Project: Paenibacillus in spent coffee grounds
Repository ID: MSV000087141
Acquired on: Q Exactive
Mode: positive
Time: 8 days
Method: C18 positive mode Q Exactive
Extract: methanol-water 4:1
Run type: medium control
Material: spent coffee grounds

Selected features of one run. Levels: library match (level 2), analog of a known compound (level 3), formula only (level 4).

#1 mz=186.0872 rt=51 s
70.065 10% = C4H8N+
72.081 7% = C4H10N+
87.055 7% = C3H7N2O+ loss of C4H5NO2
114.066 21% = C4H8N3O+ loss of C3H4O2
126.054 6% = C6H8NO2+ loss of CH4N2O
140.081 17% = C6H10N3O+ loss of CH2O2
158.092 6% = C6H12N3O2+ loss of CO
168.077 8% = C7H10N3O2+ loss of H2O
169.061 10% = C7H9N2O3+ loss of NH3
186.087 100% = C7H12N3O3+ (precursor)
C7H12N3O3+; most likely C7H11N3O3 as [M+H]+. No structure assigned.

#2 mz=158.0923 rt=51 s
70.065 14% = C4H8N+ loss of C2H4N2O2
84.044 2% = C4H6NO+ loss of C2H6N2O
106.992 2%
112.087 35% = C5H10N3+ loss of CH2O2
112.112 2%
113.071 2% = C5H9N2O+ loss of CH3NO
115.087 7% = C5H11N2O+ loss of HNCO
116.070 2% = C5H10NO2+ loss of CH2N2
141.066 3% = C6H9N2O2+ loss of NH3
158.092 100% = C6H12N3O2+ (precursor)
Composition C6H12N3O2+; not identified further. Likely class: Carboxylic acids and derivatives.

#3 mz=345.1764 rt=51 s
70.065 100% = C4H8N+
86.060 17% = C4H8NO+
86.097 7% = C5H12N+
116.071 16% = C5H10NO2+
127.087 11% = C6H11N2O+
129.102 11% = C6H13N2O+
155.081 8% = C7H11N2O2+
187.108 79% = C8H15N2O3+
189.087 54% = C7H13N2O4+
217.119 32% = C9H17N2O4+
C14H25N4O6+; most likely C14H24N4O6 as [M+H]+. No structure assigned.
Possible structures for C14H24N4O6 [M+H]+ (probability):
  CC(NC(=O)C1CCCN1C(=O)CNC(=O)C(N)C(C)O)C(=O)O (in silico): 0.12
  other: 0.88

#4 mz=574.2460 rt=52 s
70.065 94% = C4H8N+
101.071 15% = C4H9N2O+
102.055 16% = C4H8NO2+
127.087 39% = C6H11N2O+
130.050 23% = C5H8NO3+
147.076 47% = C5H11N2O3+
155.082 32% = C7H11N2O2+
189.087 23%
244.129 100% = C10H18N3O4+
301.151 36% = C12H21N4O5+
C22H36N7O11+; most likely C22H35N7O11 as [M+H]+. No structure assigned.
Possible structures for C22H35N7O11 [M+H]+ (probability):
  NCC(=O)NC(CO)C(=O)NC(CCC(=O)O)C(=O)NCC(=O)N1CCCC1C(=O)NC(CCC(N)=O)C(=O)O (in silico): 0.10
  other: 0.90

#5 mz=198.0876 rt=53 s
82.065 2%
110.071 30% = C5H8N3+ loss of C3H4O3
124.087 3%
126.022 4%
126.055 4%
138.066 10%
152.082 100% = C7H10N3O+ loss of CH2O2
156.077 12% = C6H10N3O2+ loss of C2H2O
180.077 16% = C8H10N3O2+ loss of H2O
198.090 64% = C8H12N3O3+ (precursor)
Level 3: C8H11N3O3 | [M+H]+ | N-Acetylhistidine or isomer | CC(=O)NC(Cc1cnc[nH]1)C(=O)O

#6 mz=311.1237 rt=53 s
70.066 2%
91.054 4% = C7H7+ benzyl/tropylium
110.071 4%
119.049 9% = C8H7O+
123.044 16% = C7H7O2+
136.076 93% = C8H10NO+ tyrosine immonium
147.044 12% = C9H7O2+
156.077 2%
165.055 89% = C9H9O3+
182.081 100% = C9H12NO3+
Glutamyltyrosine, C14H18N2O6, [M+H]+, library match (level 2). SMILES Oc1ccc(CC(NC(=O)CCC(N)C(=O)O)C(=O)O)cc1

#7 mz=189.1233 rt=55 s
69.070 3%
75.056 17% = C2H7N2O+
86.060 4% = C4H8NO+
86.097 100% = C5H12N+
90.055 3%
100.039 1%
132.102 49% = C6H14NO2+ loss of C2H3NO
143.118 66% = C7H15N2O+ loss of CH2O2
171.113 1%
189.124 4% = C8H17N2O3+ (precursor)
C8H17N2O3+; most likely C8H16N2O3 as [M+H]+. No structure assigned.
Possible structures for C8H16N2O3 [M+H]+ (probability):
  Gly-Ile, CCC(C)C(NC(=O)CN)C(=O)O: 0.16
  Gly-Leu, CC(C)CC(NC(=O)CN)C(=O)O: 0.12
  other: 0.72

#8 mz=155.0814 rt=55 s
70.065 17% = C4H8N+ loss of C3H3NO2
82.065 6% = C5H8N+ loss of C2H3NO2
85.040 1%
98.060 1%
99.092 5% = C5H11N2+ loss of C2O2
113.964 1%
127.087 17% = C6H11N2O+ loss of CO
155.081 100% = C7H11N2O2+ (precursor)
Composition C7H11N2O2+; not identified further. Possibly formed in the source.

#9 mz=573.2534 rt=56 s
70.065 74% = C4H8N+
86.060 22% = C4H8NO+
127.087 10% = C6H11N2O+
143.082 12% = C6H11N2O2+
155.081 8% = C7H11N2O2+
171.076 29% = C7H11N2O3+
217.118 100% = C9H17N2O4+
256.129 10% = C11H18N3O4+
274.140 10% = C11H20N3O5+
387.188 75% = C16H27N4O7+
C23H37N6O11+; most likely C23H36N6O11 as [M+H]+. No structure assigned.

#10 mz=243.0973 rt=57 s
68.050 3%
70.065 3%
84.045 19% = C4H6NO+
86.060 95% = C4H8NO+
86.097 1%
132.065 2%
197.092 42% = C9H13N2O3+ loss of CH2O2
225.087 100% = C10H13N2O4+ loss of H2O
243.097 14% = C10H15N2O5+ (precursor)
C10H15N2O5+; most likely C10H14N2O5 as [M+H]+. No structure assigned.
Possible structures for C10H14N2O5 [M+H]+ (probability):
  O=C(O)CCC1NC(=O)C2CC(O)CN2C1=O (in silico): 0.20
  other: 0.80

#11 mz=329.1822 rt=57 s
70.065 59% = C4H8N+
72.081 28% = C4H10N+
127.087 100% = C6H11N2O+
155.081 92% = C7H11N2O2+
169.134 5% = C9H17N2O+
173.092 16% = C7H13N2O3+
175.107 5% = C7H15N2O3+
226.155 12% = C11H20N3O2+
254.150 21% = C12H20N3O3+ loss of C2H5NO2
329.183 10% = C14H25N4O5+ (precursor)
C14H25N4O5+; most likely C14H24N4O5 as [M+H]+. No structure assigned. Likely class: Polypeptides.
Possible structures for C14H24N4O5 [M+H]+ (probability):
  CC(C)C(NC(=O)C1CCCN1C(=O)CN)C(=O)NCC(=O)O (in silico): 0.20
  other: 0.80

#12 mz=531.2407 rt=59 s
70.065 50% = C4H8N+
127.087 18% = C6H11N2O+
141.066 7% = C6H9N2O2+
155.081 16% = C7H11N2O2+
159.077 9% = C6H11N2O3+
187.073 9% = C8H7N6+
187.108 100% = C8H15N2O3+
244.129 20% = C10H18N3O4+
327.131 5% = C13H19N4O6+
345.177 9% = C14H25N4O6+
C21H35N6O10+; most likely C21H34N6O10 as [M+H]+. No structure assigned.

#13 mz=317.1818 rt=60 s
69.070 1%
75.056 13% = C2H7N2O+
86.097 34% = C5H12N+
143.118 100% = C7H15N2O+
147.076 43% = C5H11N2O3+
171.113 27% = C8H15N2O2+
197.128 2%
204.098 2%
228.134 2%
242.150 5% = C11H20N3O3+ loss of C2H5NO2
C13H25N4O5+; most likely C13H24N4O5 as [M+H]+. No structure assigned.

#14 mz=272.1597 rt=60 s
70.065 41% = C4H8N+
72.081 34% = C4H10N+
116.071 100% = C5H10NO2+
127.087 16% = C6H11N2O+
129.102 5% = C6H13N2O+
155.082 9% = C7H11N2O2+
157.097 6% = C7H13N2O2+
173.092 84% = C7H13N2O3+ loss of C5H9NO
175.119 11%
227.139 4% = C11H19N2O3+ loss of CH3NO
C12H22N3O4+; most likely C12H21N3O4 as [M+H]+. No structure assigned.
Possible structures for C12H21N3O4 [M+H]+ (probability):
  Val-Gly-Pro, CC(C)C(N)C(=O)NCC(=O)N1CCCC1C(=O)O: 0.18
  Gly-Val-Pro, CC(C)C(NC(=O)CN)C(=O)N1CCCC1C(=O)O: 0.07
  other: 0.75

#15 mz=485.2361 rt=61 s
70.065 100% = C4H8N+
86.060 12% = C4H8NO+
127.087 7% = C6H11N2O+
143.081 3%
155.081 5% = C7H11N2O2+
171.077 8% = C7H11N2O3+
226.119 8% = C10H16N3O3+
242.114 3%
260.124 26% = C10H18N3O5+
357.177 39% = C15H25N4O6+
C20H33N6O8+; most likely C20H32N6O8 as [M+H]+. No structure assigned.

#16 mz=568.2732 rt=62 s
70.065 79% = C4H8N+
86.060 10% = C4H8NO+
127.087 100% = C6H11N2O+
141.103 6% = C7H13N2O+
152.057 12% = C5H6N5O+
155.082 36% = C7H11N2O2+
169.098 11% = C8H13N2O2+
171.076 8% = C7H11N2O3+
244.129 22% = C10H18N3O4+
414.199 7% = C17H28N5O7+
C24H38N7O9+; most likely C24H37N7O9 as [M+H]+. No structure assigned. Likely class: Polypeptides.
Possible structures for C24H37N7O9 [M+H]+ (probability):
  CC(NC(=O)C1CCCN1C(=O)CNC(=O)C1CC(O)CN1C(=O)C1CCCN1C(=O)CN)C(=O)NCC(=O)O (in silico): 0.18
  other: 0.82

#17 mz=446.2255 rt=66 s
70.065 21% = C4H8N+
86.060 69% = C4H8NO+
86.097 18% = C5H12N+
143.082 25% = C6H11N2O2+
143.118 50% = C7H15N2O+
148.060 23% = C5H10NO4+
171.076 40% = C7H11N2O3+
171.113 20% = C8H15N2O2+
258.109 20% = C10H16N3O5+
276.119 100% = C10H18N3O6+
C18H32N5O8+; most likely C18H31N5O8 as [M+H]+. No structure assigned.
Possible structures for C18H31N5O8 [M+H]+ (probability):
  CC(C)CC(NC(=O)CN)C(=O)N1CC(O)CC1C(=O)NCC(=O)NC(CO)C(=O)O (in silico): 0.07
  CCC(C)C(NC(=O)CN)C(=O)N1CC(O)CC1C(=O)NCC(=O)NC(CO)C(=O)O (in silico): 0.04
  other: 0.89

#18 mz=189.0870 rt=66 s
68.050 7% = C4H6N+
75.056 1%
86.060 100% = C4H8NO+
86.097 30% = C5H12N+
132.102 19%
143.118 17%
189.087 36% = C7H13N2O4+ (precursor)
C7H13N2O4+; most likely C7H12N2O4 as [M+H]+. No structure assigned.
Possible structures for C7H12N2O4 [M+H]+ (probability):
  O=C(O)CNC(=O)C1CC(O)CN1: 0.47
  other: 0.53

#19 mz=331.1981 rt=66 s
55.055 3%
72.081 100% = C4H10N+
86.097 5% = C5H12N+
120.081 20% = C8H10N+
129.102 47% = C6H13N2O+
157.097 16% = C7H13N2O2+
166.086 15% = C9H12NO2+
175.108 49% = C7H15N2O3+
211.144 5% = C11H19N2O2+
256.166 4% = C12H22N3O3+ loss of C2H5NO2
C14H27N4O5+; most likely C14H26N4O5 as [M+H]+. No structure assigned.

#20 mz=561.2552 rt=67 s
70.065 26% = C4H8N+
86.060 30% = C4H8NO+
86.097 9% = C5H12N+
129.102 4%
145.061 7% = C5H9N2O3+
189.087 100% = C7H13N2O4+
201.123 53% = C9H17N2O3+
229.119 18% = C10H17N2O4+
286.141 11% = C18H18F2N+
373.173 8% = C21H23F2N2O2+
Level 4: C33H34F2N2O4 | [M+H]+.

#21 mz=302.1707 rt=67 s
70.065 3%
72.081 4%
86.060 13% = C4H8NO+
86.097 21% = C5H12N+
116.071 16% = C5H10NO2+
132.066 100% = C5H10NO3+
143.118 38% = C7H15N2O+
159.113 9% = C7H15N2O2+
171.113 5% = C8H15N2O2+
185.165 2%
C13H24N3O5+; most likely C13H23N3O5 as [M+H]+. No structure assigned.
Possible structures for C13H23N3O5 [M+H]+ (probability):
  CC(C)CC(NC(=O)CN)C(=O)N1CC(O)CC1C(=O)O: 0.27
  CCC(C)C(NC(=O)CN)C(=O)N1CC(O)CC1C(=O)O (in silico): 0.06
  other: 0.67

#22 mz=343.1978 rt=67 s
70.065 100% = C4H8N+
72.081 14% = C4H10N+
86.097 20% = C5H12N+
116.071 36% = C5H10NO2+
127.087 53% = C6H11N2O+
143.118 23% = C7H15N2O+
155.082 45% = C7H11N2O2+
169.134 8% = C9H17N2O+
173.092 83% = C7H13N2O3+
215.139 100% = C10H19N2O3+
C15H27N4O5+; most likely C15H26N4O5 as [M+H]+. No structure assigned.

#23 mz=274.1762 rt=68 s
55.055 1%
72.081 38% = C4H10N+
118.086 12% = C5H12NO2+
129.102 100% = C6H13N2O+
157.097 21% = C7H13N2O2+
C12H24N3O4+; most likely C12H23N3O4 as [M+H]+. No structure assigned.
Possible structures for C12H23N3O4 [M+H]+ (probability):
  Gly-Val-Val, CC(C)C(NC(=O)C(NC(=O)CN)C(C)C)C(=O)O: 0.45
  Val-Gly-Val, CC(C)C(N)C(=O)NCC(=O)NC(C(=O)O)C(C)C: 0.05
  other: 0.50

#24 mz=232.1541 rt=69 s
60.081 11% = C3H10N+
70.066 2%
72.081 6%
73.084 3%
85.029 100% = C4H5O2+
86.097 12%
87.100 8%
144.102 2% = C7H14NO2+ loss of C4H8O2
173.081 15% = C8H13O4+ loss of C3H9N
232.155 44% = C11H22NO4+ (precursor)
CAR 4:0, C11H22NO4, [M]+ (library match).

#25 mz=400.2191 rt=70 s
70.065 32% = C4H8N+
72.081 68% = C4H10N+
101.071 29% = C4H9N2O+
116.071 89% = C5H10NO2+
127.087 14% = C6H11N2O+
129.066 17% = C5H9N2O2+
129.102 26% = C6H13N2O+
173.092 100% = C7H13N2O3+
244.129 13% = C10H18N3O4+
285.156 15% = C12H21N4O4+
C17H30N5O6+; most likely C17H29N5O6 as [M+H]+. No structure assigned. Likely class: Polypeptides.

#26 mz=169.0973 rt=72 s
70.065 52% = C4H8N+ loss of C4H5NO2
72.045 4% = C3H6NO+ loss of C5H7NO
96.081 2%
98.060 10% = C5H8NO+ loss of C3H5NO
113.058 3%
140.082 2%
141.102 6% = C7H13N2O+ loss of CO
148.098 3%
151.087 1%
169.097 100% = C8H13N2O2+ (precursor)
Composition C8H13N2O2+; not identified further. Likely class: Carboxylic acids and derivatives.

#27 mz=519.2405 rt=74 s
70.065 11% = C4H8N+
86.097 100% = C5H12N+
90.055 7% = C3H8NO2+
127.050 10% = C5H7N2O2+
145.061 20% = C5H9N2O3+
147.077 9% = C5H11N2O3+
173.056 23% = C6H9N2O4+
198.087 12% = C8H12N3O3+
244.093 13% = C9H14N3O5+
262.103 32% = C9H16N3O6+
C20H35N6O10+; most likely C20H34N6O10 as [M+H]+. No structure assigned. Likely class: Polypeptides.

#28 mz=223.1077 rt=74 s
120.081 100% = C8H10N+ phenylalanine immonium
131.049 2% = C9H7O+ loss of C2H8N2O2
149.060 2% = C9H9O2+ loss of C2H6N2O
166.086 61% = C9H12NO2+ loss of C2H3NO
177.102 23% = C10H13N2O+ loss of CH2O2
223.108 4% = C11H15N2O3+ (precursor)
Putatively Glycyl-L-phenylalanine (C11H14N2O3, [M+H]+): NCC(=O)NC(Cc1ccccc1)C(=O)O No standard was run, so an isomer is possible.

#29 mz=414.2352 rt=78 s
70.065 100% = C4H8N+
86.097 35% = C5H12N+
127.087 26% = C6H11N2O+
129.102 16% = C6H13N2O+
141.102 15% = C7H13N2O+
155.082 22% = C7H11N2O2+
169.097 19% = C8H13N2O2+
244.129 54% = C10H18N3O4+
244.166 18% = C11H22N3O3+
414.235 41% = C18H32N5O6+ (precursor)
C18H32N5O6+; most likely C18H31N5O6 as [M+H]+. No structure assigned.
Possible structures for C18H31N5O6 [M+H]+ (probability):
  CCC(C)C(N)C(=O)NCC(=O)N1CCCC1C(=O)NC(C)C(=O)NCC(=O)O (in silico): 0.22
  other: 0.78

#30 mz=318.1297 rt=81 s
68.050 7% = C4H6N+
86.060 100% = C4H8NO+
86.097 12% = C5H12N+
143.082 29% = C6H11N2O2+
148.061 6% = C5H10NO4+
171.076 29% = C7H11N2O3+
187.071 4%
201.123 13% = C9H17N2O3+
205.082 12% = C7H13N2O5+
318.130 27% = C12H20N3O7+ (precursor)
Composition C12H20N3O7+; not identified further.
